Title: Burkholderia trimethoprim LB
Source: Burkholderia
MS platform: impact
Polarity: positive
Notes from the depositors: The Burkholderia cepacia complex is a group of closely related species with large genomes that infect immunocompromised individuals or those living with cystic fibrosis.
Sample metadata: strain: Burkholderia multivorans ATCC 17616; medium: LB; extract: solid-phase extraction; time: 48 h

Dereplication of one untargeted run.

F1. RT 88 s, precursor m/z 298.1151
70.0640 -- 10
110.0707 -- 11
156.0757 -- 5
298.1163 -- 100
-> The ion is C14H17N3NaO3+. Another ion of the same compound would help confirm this.
Peak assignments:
  m/z 298.1163 C14H17N3NaO3+ (precursor)
  m/z 156.0757 C6H10N3O2+
  m/z 110.0707 C5H8N3+
  m/z 70.0640 C4H8N+

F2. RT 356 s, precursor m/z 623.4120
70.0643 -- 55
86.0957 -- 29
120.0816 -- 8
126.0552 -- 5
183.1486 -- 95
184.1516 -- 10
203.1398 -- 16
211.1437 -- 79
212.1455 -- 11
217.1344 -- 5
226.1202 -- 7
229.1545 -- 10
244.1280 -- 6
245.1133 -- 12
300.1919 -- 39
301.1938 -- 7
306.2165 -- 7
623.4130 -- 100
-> C31H55N6O7+; most likely C31H54N6O7 as [M+H]+. No structure assigned.
Peak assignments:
  m/z 623.4130 C31H55N6O7+ (precursor)
  m/z 306.2165 C17H28N3O2+
  m/z 244.1280 C10H18N3O4+
  m/z 126.0552 C6H8NO2+
  m/z 86.0957 C5H12N+
  m/z 70.0643 C4H8N+

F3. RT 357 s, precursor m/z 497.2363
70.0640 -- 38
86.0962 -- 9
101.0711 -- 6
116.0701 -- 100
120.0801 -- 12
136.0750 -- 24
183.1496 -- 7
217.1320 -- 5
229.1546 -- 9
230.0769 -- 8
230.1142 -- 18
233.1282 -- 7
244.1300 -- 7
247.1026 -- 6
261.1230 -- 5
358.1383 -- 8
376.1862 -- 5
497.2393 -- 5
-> The ion is C26H33N4O6+. May be an in-source fragment.
Peak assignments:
  m/z 497.2393 C26H33N4O6+ (precursor)
  m/z 376.1862 C19H26N3O5+
  m/z 358.1383 C18H20N3O5+
  m/z 261.1230 C14H17N2O3+
  m/z 247.1026 C8H15N4O5+
  m/z 233.1282 C13H17N2O2+
  m/z 230.0769 C8H12N3O5+
  m/z 217.1320 C13H17N2O+
  m/z 136.0750 C8H10NO+
  m/z 116.0701 C5H10NO2+
  m/z 101.0711 C4H9N2O+
  m/z 86.0962 C5H12N+
  m/z 70.0640 C4H8N+

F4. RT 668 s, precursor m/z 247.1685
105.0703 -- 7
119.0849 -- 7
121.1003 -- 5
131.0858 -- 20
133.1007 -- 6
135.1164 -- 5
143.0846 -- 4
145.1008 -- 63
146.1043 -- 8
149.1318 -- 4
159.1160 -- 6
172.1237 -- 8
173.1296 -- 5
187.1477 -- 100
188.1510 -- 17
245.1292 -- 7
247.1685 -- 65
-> The ion is C16H23O2+.
Peak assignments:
  m/z 247.1685 C16H23O2+ (precursor)
  m/z 187.1477 C14H19+ loss of C2H4O2
  m/z 159.1160 C12H15+ loss of C4H8O2
  m/z 149.1318 C11H17+ loss of C5H6O2
  m/z 145.1008 C11H13+
  m/z 143.0846 C11H11+
  m/z 135.1164 C10H15+
  m/z 133.1007 C10H13+
  m/z 131.0858 C10H11+
  m/z 121.1003 C9H13+
  m/z 119.0849 C9H11+
  m/z 105.0703 C8H9+

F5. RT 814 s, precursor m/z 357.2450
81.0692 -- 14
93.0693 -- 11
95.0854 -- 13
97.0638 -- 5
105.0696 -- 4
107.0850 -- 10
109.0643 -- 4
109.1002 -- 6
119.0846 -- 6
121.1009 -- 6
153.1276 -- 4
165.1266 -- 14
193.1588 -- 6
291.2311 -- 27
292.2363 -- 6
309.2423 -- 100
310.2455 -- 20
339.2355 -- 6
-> The ion is best explained as C20H37O3S+.
Peak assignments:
  m/z 309.2423 C19H33O3+ loss of CH4S
  m/z 291.2311 C19H31O2+ loss of CH6OS
  m/z 193.1588 C13H21O+
  m/z 165.1266 C11H17O+
  m/z 153.1276 C10H17O+
  m/z 121.1009 C9H13+
  m/z 119.0846 C9H11+
  m/z 109.1002 C8H13+
  m/z 109.0643 C7H9O+
  m/z 107.0850 C8H11+
  m/z 105.0696 C8H9+
  m/z 97.0638 C6H9O+
  m/z 95.0854 C7H11+
  m/z 93.0693 C7H9+
  m/z 81.0692 C6H9+
